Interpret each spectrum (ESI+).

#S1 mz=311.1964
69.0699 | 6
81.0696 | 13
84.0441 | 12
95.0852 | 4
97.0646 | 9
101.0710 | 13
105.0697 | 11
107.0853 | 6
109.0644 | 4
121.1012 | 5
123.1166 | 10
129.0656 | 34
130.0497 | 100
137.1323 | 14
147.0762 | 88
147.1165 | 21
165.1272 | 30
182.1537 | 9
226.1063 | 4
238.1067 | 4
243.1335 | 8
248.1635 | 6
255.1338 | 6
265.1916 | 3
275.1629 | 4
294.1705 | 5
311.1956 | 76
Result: Likely formula C16H26N2O4 ([M+H]+, ion C16H27N2O4+). Class: Carboxylic acids and derivatives. It comes off at 775 s.
Peak assignments: m/z 69.0699 C5H9+; m/z 81.0696 C6H9+; m/z 84.0441 C4H6NO+; m/z 95.0852 C7H11+; m/z 97.0646 C6H9O+; m/z 101.0710 C4H9N2O+; m/z 105.0697 C8H9+; m/z 107.0853 C8H11+; m/z 121.1012 C9H13+; m/z 123.1166 C9H15+; m/z 129.0656 C5H9N2O2+; m/z 130.0497 C5H8NO3+; m/z 137.1323 C10H17+; m/z 147.0762 C5H11N2O3+; m/z 147.1165 C11H15+; m/z 165.1272 C11H17O+; m/z 182.1537 C11H20NO+; m/z 226.1063 C11H16NO4+; m/z 238.1067 C12H16NO4+; m/z 243.1335 C11H19N2O4+; m/z 248.1635 C15H22NO2+; m/z 255.1338 C12H19N2O4+; m/z 294.1705 C16H24NO4+; m/z 311.1956 C16H27N2O4+ precursor

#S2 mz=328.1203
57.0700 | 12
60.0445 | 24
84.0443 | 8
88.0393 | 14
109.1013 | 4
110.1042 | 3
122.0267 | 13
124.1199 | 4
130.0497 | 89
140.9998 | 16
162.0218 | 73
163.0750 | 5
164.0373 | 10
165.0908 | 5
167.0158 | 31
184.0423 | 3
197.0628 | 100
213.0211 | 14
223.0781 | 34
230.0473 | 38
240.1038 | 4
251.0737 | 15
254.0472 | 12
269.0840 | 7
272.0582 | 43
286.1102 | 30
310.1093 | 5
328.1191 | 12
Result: Likely formula C15H21NO5S ([M+H]+, ion C15H22NO5S+). Class: Carboxylic acids and derivatives. It comes off at 763 s.
Peak assignments: m/z 57.0700 C4H9+; m/z 60.0445 C2H6NO+; m/z 84.0443 C4H6NO+; m/z 88.0393 C3H6NO2+; m/z 109.1013 C8H13+; m/z 122.0267 C3H8NO2S+; m/z 130.0497 C5H8NO3+; m/z 140.9998 C6H5O2S+; m/z 162.0218 C5H8NO3S+; m/z 163.0750 C10H11O2+; m/z 164.0373 C5H10NO3S+; m/z 165.0908 C10H13O2+; m/z 167.0158 C8H7O2S+; m/z 197.0628 C10H13O2S+; m/z 213.0211 C9H9O4S+; m/z 223.0781 C12H15O2S+; m/z 230.0473 C9H12NO4S+; m/z 251.0737 C13H15O3S+; m/z 254.0472 C11H12NO4S+; m/z 269.0840 C13H17O4S+; m/z 272.0582 C11H14NO5S+; m/z 286.1102 C13H20NO4S+; m/z 310.1093 C15H20NO4S+; m/z 328.1191 C15H22NO5S+ precursor
Structure candidates for C15H21NO5S [M+H]+, most likely first: CC(=O)NC(CSc1cc(O)c(C(C)(C)C)cc1O)C(=O)O (in silico) (9%); CC(=O)NC(CSc1c(O)ccc(O)c1C(C)(C)C)C(=O)O (in silico) (3%); none of these (88%)

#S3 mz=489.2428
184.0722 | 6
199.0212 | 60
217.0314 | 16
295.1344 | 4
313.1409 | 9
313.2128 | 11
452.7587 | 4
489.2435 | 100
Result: [M+Na]+ of C25H38O8: Androsterone glucuronide, CC12CCC3C(CCC4CC(OC5OC(C(=O)O)C(O)C(O)C5O)CCC43C)C1CCC2=O, or an isomer much like it. Class: Steroids and steroid derivatives. It comes off at 770 s.
Peak assignments: m/z 199.0212 C6H8NaO6+; m/z 217.0314 C6H10NaO7+; m/z 313.1409 C17H22NaO4+; m/z 313.2128 C19H30NaO2+; m/z 489.2435 C25H38NaO8+ precursor
Structure candidates for C25H38O8 [M+Na]+, most likely first: Androsterone glucuronide, CC12CCC3C(CCC4CC(OC5OC(C(=O)O)C(O)C(O)C5O)CCC43C)C1CCC2=O (42%); 5alpha-dihydrotestosterone 17-O-(beta-glucuronate), CC12CCC(=O)CC1CCC1C2CCC2(C)C(OC3OC(C(=O)O)C(O)C(O)C3O)CCC12 (5%); none of these (53%)

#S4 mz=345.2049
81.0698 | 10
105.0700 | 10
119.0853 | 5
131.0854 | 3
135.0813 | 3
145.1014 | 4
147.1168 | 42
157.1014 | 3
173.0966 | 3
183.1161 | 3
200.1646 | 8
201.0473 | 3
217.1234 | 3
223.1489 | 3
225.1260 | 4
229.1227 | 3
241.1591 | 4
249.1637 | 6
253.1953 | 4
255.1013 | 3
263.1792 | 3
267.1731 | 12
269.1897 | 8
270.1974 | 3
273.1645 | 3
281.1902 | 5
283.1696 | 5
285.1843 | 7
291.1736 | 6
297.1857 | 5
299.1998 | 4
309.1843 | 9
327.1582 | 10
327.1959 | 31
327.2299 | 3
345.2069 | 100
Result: The ion is C21H29O4+. Class: Steroids and steroid derivatives. It comes off at 772 s.
Peak assignments: m/z 81.0698 C6H9+; m/z 105.0700 C8H9+; m/z 119.0853 C9H11+; m/z 131.0854 C10H11+; m/z 145.1014 C11H13+; m/z 147.1168 C11H15+; m/z 157.1014 C12H13+; m/z 173.0966 C12H13O+; m/z 183.1161 C14H15+; m/z 229.1227 C15H17O2+; m/z 241.1591 C17H21O+; m/z 249.1637 C19H21+; m/z 253.1953 C19H25+; m/z 263.1792 C20H23+; m/z 267.1731 C19H23O+; m/z 269.1897 C19H25O+; m/z 281.1902 C20H25O+; m/z 283.1696 C19H23O2+; m/z 285.1843 C19H25O2+; m/z 291.1736 C21H23O+; m/z 299.1998 C20H27O2+; m/z 309.1843 C21H25O2+; m/z 327.1959 C21H27O3+; m/z 345.2069 C21H29O4+ precursor

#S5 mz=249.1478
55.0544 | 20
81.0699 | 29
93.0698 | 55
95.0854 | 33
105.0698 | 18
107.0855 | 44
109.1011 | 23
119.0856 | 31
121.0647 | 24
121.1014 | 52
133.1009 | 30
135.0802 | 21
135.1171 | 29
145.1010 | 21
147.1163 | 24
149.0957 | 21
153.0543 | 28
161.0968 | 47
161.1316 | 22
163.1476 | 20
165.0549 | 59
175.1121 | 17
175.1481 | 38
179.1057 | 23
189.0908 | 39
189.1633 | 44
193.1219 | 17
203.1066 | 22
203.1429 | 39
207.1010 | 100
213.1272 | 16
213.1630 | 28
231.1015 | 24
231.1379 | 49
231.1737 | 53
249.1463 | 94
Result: The ion is C15H21O3+. It comes off at 765 s.
Peak assignments: m/z 55.0544 C4H7+; m/z 81.0699 C6H9+; m/z 93.0698 C7H9+; m/z 95.0854 C7H11+; m/z 105.0698 C8H9+; m/z 107.0855 C8H11+; m/z 109.1011 C8H13+; m/z 119.0856 C9H11+; m/z 121.0647 C8H9O+; m/z 121.1014 C9H13+; m/z 133.1009 C10H13+; m/z 135.0802 C9H11O+; m/z 135.1171 C10H15+; m/z 145.1010 C11H13+; m/z 147.1163 C11H15+; m/z 149.0957 C10H13O+; m/z 153.0543 C8H9O3+; m/z 161.0968 C11H13O+; m/z 161.1316 C12H17+; m/z 163.1476 C12H19+; m/z 165.0549 C9H9O3+; m/z 175.1121 C12H15O+; m/z 175.1481 C13H19+; m/z 179.1057 C11H15O2+; m/z 189.0908 C12H13O2+; m/z 193.1219 C12H17O2+; m/z 203.1066 C13H15O2+; m/z 203.1429 C14H19O+; m/z 207.1010 C12H15O3+; m/z 213.1272 C15H17O+; m/z 231.1379 C15H19O2+; m/z 249.1463 C15H21O3+ precursor

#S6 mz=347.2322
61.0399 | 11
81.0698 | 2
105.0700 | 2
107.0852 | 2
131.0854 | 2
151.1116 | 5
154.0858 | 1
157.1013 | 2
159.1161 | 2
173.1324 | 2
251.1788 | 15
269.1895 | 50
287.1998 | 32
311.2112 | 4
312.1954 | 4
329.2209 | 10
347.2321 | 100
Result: Likely formula C20H30N2O3 ([M+H]+, ion C20H31N2O3+). Class: Steroids and steroid derivatives. It comes off at 770 s.
Peak assignments: m/z 81.0698 C6H9+; m/z 105.0700 C8H9+; m/z 131.0854 C10H11+; m/z 151.1116 C10H15O+; m/z 157.1013 C12H13+; m/z 173.1324 C13H17+; m/z 251.1788 C19H23+; m/z 269.1895 C19H25O+; m/z 287.1998 C19H27O2+; m/z 311.2112 C20H27N2O+; m/z 312.1954 C20H26NO2+; m/z 329.2209 C20H29N2O2+; m/z 347.2321 C20H31N2O3+ precursor
Structure candidates for C20H30N2O3 [M+H]+, most likely first: CC12CC(O)C3C(CCC4=CC(NC(N)=O)CCC43C)C1CCC2=O (15%); none of these (85%)

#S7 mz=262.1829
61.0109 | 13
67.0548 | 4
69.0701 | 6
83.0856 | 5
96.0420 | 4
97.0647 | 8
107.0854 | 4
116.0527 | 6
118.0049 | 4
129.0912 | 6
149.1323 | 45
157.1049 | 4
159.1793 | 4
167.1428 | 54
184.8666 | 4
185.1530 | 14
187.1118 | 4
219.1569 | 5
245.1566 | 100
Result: Ion formula probably C13H28NO2S+. It comes off at 773 s.
Peak assignments: m/z 61.0109 C2H5S+; m/z 69.0701 C5H9+; m/z 83.0856 C6H11+; m/z 97.0647 C6H9O+; m/z 107.0854 C8H11+; m/z 116.0527 C5H10NS+; m/z 129.0912 C7H13O2+; m/z 149.1323 C11H17+; m/z 157.1049 C9H17S+; m/z 167.1428 C11H19O+; m/z 185.1530 C11H21O2+; m/z 245.1566 C13H25O2S+

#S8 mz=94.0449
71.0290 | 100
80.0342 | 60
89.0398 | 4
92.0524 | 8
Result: Unassigned. It comes off at 778 s.

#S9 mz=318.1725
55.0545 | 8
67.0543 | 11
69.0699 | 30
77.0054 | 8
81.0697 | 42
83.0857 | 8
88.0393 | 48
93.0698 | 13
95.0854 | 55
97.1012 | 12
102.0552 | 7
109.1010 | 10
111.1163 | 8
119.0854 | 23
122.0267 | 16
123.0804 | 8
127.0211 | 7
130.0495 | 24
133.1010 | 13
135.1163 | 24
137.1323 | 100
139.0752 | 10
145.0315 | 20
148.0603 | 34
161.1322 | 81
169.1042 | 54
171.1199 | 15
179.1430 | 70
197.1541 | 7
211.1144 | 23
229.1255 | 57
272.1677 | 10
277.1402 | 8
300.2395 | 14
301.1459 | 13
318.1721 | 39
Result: Likely formula C15H27NO4S ([M+H]+, ion C15H28NO4S+). Class: Carboxylic acids and derivatives. It comes off at 766 s.
Peak assignments: m/z 55.0545 C4H7+; m/z 67.0543 C5H7+; m/z 69.0699 C5H9+; m/z 77.0054 C2H5OS+; m/z 81.0697 C6H9+; m/z 83.0857 C6H11+; m/z 88.0393 C3H6NO2+; m/z 93.0698 C7H9+; m/z 95.0854 C7H11+; m/z 97.1012 C7H13+; m/z 102.0552 C4H8NO2+; m/z 109.1010 C8H13+; m/z 111.1163 C8H15+; m/z 119.0854 C9H11+; m/z 122.0267 C3H8NO2S+; m/z 123.0804 C8H11O+; m/z 127.0211 C6H7OS+; m/z 130.0495 C5H8NO3+; m/z 133.1010 C10H13+; m/z 135.1163 C10H15+; m/z 137.1323 C10H17+; m/z 139.0752 C8H11O2+; m/z 145.0315 C6H9O2S+; m/z 148.0603 C5H10NO4+; m/z 161.1322 C12H17+; m/z 169.1042 C10H17S+; m/z 171.1199 C10H19S+; m/z 179.1430 C12H19O+; m/z 197.1541 C12H21O2+; m/z 211.1144 C12H19OS+; m/z 229.1255 C12H21O2S+; m/z 272.1677 C14H26NO2S+; m/z 301.1459 C15H25O4S+; m/z 318.1721 C15H28NO4S+ precursor
Structure candidates for C15H27NO4S [M+H]+, most likely first: CCCCCC=CCCC(CC(=O)O)SCC(N)C(=O)O (in silico) (11%); none of these (89%)

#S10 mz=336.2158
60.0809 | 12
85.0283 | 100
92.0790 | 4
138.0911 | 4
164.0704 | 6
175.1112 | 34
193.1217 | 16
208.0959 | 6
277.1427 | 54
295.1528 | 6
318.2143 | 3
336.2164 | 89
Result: Ion formula probably C19H30NO4+. It comes off at 780 s.
Peak assignments: m/z 60.0809 C3H10N+; m/z 85.0283 C4H5O2+; m/z 164.0704 C9H10NO2+; m/z 175.1112 C12H15O+; m/z 193.1217 C12H17O2+; m/z 208.0959 C11H14NO3+; m/z 277.1427 C16H21O4+; m/z 336.2164 C19H30NO4+ precursor

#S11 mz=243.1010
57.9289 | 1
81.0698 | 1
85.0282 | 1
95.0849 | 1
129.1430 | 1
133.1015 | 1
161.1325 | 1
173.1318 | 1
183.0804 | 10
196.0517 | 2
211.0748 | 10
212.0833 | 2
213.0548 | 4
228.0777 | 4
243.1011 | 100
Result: The ion is C15H15O3+. It comes off at 773 s.
Peak assignments: m/z 81.0698 C6H9+; m/z 85.0282 C4H5O2+; m/z 95.0849 C7H11+; m/z 183.0804 C13H11O+; m/z 196.0517 C13H8O2+•; m/z 211.0748 C14H11O2+; m/z 212.0833 C14H12O2+•; m/z 213.0548 C13H9O3+; m/z 228.0777 C14H12O3+•; m/z 243.1011 C15H15O3+ precursor

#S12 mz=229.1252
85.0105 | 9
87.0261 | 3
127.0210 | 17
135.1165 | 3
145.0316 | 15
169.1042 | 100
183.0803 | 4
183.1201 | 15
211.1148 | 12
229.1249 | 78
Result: The ion is C12H21O2S+. It comes off at 773 s.
Peak assignments: m/z 85.0105 C4H5S+; m/z 127.0210 C6H7OS+; m/z 145.0316 C6H9O2S+; m/z 169.1042 C10H17S+; m/z 183.1201 C11H19S+; m/z 211.1148 C12H19OS+; m/z 229.1249 C12H21O2S+ precursor

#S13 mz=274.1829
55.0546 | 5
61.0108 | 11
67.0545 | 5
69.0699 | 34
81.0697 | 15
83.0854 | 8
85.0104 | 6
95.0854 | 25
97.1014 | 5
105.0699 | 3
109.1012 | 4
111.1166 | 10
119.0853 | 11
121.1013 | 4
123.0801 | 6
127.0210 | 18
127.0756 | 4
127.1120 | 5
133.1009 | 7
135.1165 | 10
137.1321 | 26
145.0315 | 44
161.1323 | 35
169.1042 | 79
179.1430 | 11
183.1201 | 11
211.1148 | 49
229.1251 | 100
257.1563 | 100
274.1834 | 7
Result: The ion is C14H28NO2S+. It comes off at 774 s.
Peak assignments: m/z 55.0546 C4H7+; m/z 61.0108 C2H5S+; m/z 67.0545 C5H7+; m/z 69.0699 C5H9+; m/z 81.0697 C6H9+; m/z 83.0854 C6H11+; m/z 85.0104 C4H5S+; m/z 95.0854 C7H11+; m/z 97.1014 C7H13+; m/z 111.1166 C8H15+; m/z 119.0853 C9H11+; m/z 123.0801 C8H11O+; m/z 127.0210 C6H7OS+; m/z 127.1120 C8H15O+; m/z 133.1009 C10H13+; m/z 135.1165 C10H15+; m/z 137.1321 C10H17+; m/z 145.0315 C6H9O2S+; m/z 161.1323 C12H17+; m/z 169.1042 C10H17S+; m/z 179.1430 C12H19O+; m/z 183.1201 C11H19S+; m/z 211.1148 C12H19OS+; m/z 229.1251 C12H21O2S+; m/z 257.1563 C14H25O2S+; m/z 274.1834 C14H28NO2S+ precursor

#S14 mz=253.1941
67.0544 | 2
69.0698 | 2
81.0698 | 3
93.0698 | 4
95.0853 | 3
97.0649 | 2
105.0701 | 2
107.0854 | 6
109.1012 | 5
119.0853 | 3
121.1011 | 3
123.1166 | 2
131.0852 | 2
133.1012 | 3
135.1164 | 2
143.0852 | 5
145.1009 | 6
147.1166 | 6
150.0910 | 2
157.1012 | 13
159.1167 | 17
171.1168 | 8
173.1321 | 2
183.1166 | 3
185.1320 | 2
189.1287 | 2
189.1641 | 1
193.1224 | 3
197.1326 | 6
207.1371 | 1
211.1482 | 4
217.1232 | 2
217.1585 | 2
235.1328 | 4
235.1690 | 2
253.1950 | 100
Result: The ion is C19H25+. It comes off at 765 s.
Peak assignments: m/z 67.0544 C5H7+; m/z 69.0698 C5H9+; m/z 81.0698 C6H9+; m/z 93.0698 C7H9+; m/z 95.0853 C7H11+; m/z 105.0701 C8H9+; m/z 107.0854 C8H11+; m/z 109.1012 C8H13+; m/z 119.0853 C9H11+; m/z 121.1011 C9H13+; m/z 123.1166 C9H15+; m/z 131.0852 C10H11+; m/z 133.1012 C10H13+; m/z 135.1164 C10H15+; m/z 143.0852 C11H11+; m/z 145.1009 C11H13+; m/z 147.1166 C11H15+; m/z 157.1012 C12H13+; m/z 159.1167 C12H15+; m/z 171.1168 C13H15+; m/z 173.1321 C13H17+; m/z 183.1166 C14H15+; m/z 185.1320 C14H17+; m/z 189.1641 C14H21+; m/z 197.1326 C15H17+; m/z 211.1482 C16H19+; m/z 253.1950 C19H25+ precursor
Structure candidates, most likely first: Dehydroepiandrosterone, CC12CCC3C(CC=C4CC(O)CCC43C)C1CCC2=O as [M+H-2H2O]+ (33%); Cc1ccc2c(c1)C(O)CC1C2CCC2(C)CCCC12 as [M+H-H2O]+ (3%); none of these (64%)

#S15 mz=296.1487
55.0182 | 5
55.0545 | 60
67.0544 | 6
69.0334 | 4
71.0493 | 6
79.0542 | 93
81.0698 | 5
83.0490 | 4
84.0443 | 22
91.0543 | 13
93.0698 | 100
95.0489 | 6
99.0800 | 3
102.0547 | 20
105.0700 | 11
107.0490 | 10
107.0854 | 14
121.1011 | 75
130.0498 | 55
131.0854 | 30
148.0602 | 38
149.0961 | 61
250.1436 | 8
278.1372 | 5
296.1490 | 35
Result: Level 3: related to FA 10:3 amide of glutamine, with +O -HN (+0.9840 Da). Formula C15H21NO5, [M+H]+. The scaffold is a hypothesis. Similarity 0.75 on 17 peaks. It comes off at 772 s.
Peak assignments: m/z 55.0182 C3H3O+; m/z 55.0545 C4H7+; m/z 67.0544 C5H7+; m/z 79.0542 C6H7+; m/z 81.0698 C6H9+; m/z 84.0443 C4H6NO+; m/z 91.0543 C7H7+; m/z 93.0698 C7H9+; m/z 95.0489 C6H7O+; m/z 102.0547 C4H8NO2+; m/z 105.0700 C8H9+; m/z 107.0490 C7H7O+; m/z 107.0854 C8H11+; m/z 121.1011 C9H13+; m/z 130.0498 C5H8NO3+; m/z 131.0854 C10H11+; m/z 148.0602 C5H10NO4+; m/z 149.0961 C10H13O+; m/z 278.1372 C15H20NO4+; m/z 296.1490 C15H22NO5+ precursor

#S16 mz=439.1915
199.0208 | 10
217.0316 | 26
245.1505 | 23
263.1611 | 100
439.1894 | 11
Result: Likely formula C20H32O9 ([M+Na]+, ion C20H32NaO9+). It comes off at 776 s.
Peak assignments: m/z 199.0208 C6H8NaO6+; m/z 217.0316 C6H10NaO7+; m/z 245.1505 C14H22NaO2+; m/z 263.1611 C14H24NaO3+; m/z 439.1894 C20H32NaO9+ precursor

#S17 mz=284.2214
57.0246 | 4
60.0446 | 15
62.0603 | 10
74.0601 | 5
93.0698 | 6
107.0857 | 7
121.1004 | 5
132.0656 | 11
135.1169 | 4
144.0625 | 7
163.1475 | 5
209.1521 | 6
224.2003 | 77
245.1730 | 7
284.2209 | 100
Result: The ion is C16H30NO3+. It comes off at 768 s.
Peak assignments: m/z 60.0446 C2H6NO+; m/z 62.0603 C2H8NO+; m/z 74.0601 C3H8NO+; m/z 93.0698 C7H9+; m/z 107.0857 C8H11+; m/z 121.1004 C9H13+; m/z 132.0656 C5H10NO3+; m/z 135.1169 C10H15+; m/z 163.1475 C12H19+; m/z 224.2003 C14H26NO+; m/z 284.2209 C16H30NO3+ precursor

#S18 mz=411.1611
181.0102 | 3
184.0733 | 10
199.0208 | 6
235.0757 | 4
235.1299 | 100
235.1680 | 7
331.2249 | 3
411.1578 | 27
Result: Likely formula C18H28O9 ([M+Na]+, ion C18H28NaO9+). It comes off at 780 s.
Peak assignments: m/z 184.0733 C9H12O4+•; m/z 199.0208 C6H8NaO6+; m/z 235.1299 C12H20NaO3+; m/z 235.1680 C15H23O2+; m/z 411.1578 C18H28NaO9+ precursor

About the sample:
Organism or sample type: Homo sapiens
Treatment: smokers
Method: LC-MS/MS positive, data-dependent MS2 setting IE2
Material: urine
Dataset: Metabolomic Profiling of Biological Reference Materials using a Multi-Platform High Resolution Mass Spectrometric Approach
